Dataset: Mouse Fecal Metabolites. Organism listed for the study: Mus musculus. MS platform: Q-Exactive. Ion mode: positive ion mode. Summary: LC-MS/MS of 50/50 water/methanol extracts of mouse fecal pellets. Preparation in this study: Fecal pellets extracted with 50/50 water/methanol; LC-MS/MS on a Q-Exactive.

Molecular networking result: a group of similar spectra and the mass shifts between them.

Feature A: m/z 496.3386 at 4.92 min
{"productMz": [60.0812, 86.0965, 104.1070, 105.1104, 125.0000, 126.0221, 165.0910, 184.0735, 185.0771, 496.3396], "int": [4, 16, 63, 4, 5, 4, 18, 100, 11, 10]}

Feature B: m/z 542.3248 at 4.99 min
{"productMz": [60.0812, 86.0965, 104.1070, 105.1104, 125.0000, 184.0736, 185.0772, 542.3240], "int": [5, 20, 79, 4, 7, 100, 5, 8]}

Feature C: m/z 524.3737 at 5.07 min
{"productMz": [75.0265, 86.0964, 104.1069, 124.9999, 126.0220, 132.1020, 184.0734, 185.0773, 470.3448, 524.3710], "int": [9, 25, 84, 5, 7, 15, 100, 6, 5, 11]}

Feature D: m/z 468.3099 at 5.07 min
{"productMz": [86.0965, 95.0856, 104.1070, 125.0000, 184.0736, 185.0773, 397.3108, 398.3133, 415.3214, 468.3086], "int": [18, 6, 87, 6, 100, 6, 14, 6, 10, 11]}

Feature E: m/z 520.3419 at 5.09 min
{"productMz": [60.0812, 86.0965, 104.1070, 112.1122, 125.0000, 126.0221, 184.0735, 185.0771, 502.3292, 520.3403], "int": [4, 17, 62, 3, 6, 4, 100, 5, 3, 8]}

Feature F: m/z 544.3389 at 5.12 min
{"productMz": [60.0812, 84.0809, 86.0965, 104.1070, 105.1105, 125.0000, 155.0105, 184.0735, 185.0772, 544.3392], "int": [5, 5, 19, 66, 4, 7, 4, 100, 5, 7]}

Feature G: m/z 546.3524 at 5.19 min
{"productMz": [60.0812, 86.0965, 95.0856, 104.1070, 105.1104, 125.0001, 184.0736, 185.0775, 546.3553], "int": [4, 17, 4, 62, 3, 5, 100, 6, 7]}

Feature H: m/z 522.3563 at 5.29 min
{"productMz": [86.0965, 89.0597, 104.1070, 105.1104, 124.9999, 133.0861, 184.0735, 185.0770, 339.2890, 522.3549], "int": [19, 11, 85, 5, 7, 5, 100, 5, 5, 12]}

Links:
G - E: 26.0105 (+C2H2)
F - E: 23.9969 (+C2)
E - A: 24.0033 (+C2)
C - E: 4.0317 (+H4)
E - D: 52.0320 (+C4H4)
G - B: 4.0276 (+H4)
G - H: 23.9961 (+C2)

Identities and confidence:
E: [M+H]+ of LPC 18:2, C26H50NO7P (rule-based lipid annotation).
G: Fragments: 184.0736 C5H15NO4P+, 125.0001 C2H6O4P+, 104.1070 C5H14NO+, 86.0965 C5H12N+, 60.0812 C3H10N+. [M+H]+ of LPC 20:3, C28H52NO7P (rule-based lipid annotation).
F: Level 3: LPC 20:4 | C28H50NO7P | [M+H]+.
A: Main product ions: 184.0735 C5H15NO4P+, 104.1070 C5H14NO+. Fragments are those of a lysophosphatidylcholine. Mass fits LPC 16:0, C24H50NO7P, as [M+H]+.
C: [M+H]+ of LPC 18:0, C26H54NO7P (rule-based lipid annotation).
D: Fragments are those of a lysophosphatidylcholine. Mass fits LPC 14:0, C22H46NO7P, as [M+H]+.
B: Lipid: LPC 20:5 (C28H48NO7P, [M+H]+).
H: Level 3: LPC 18:1 | C26H52NO7P | [M+H]+.
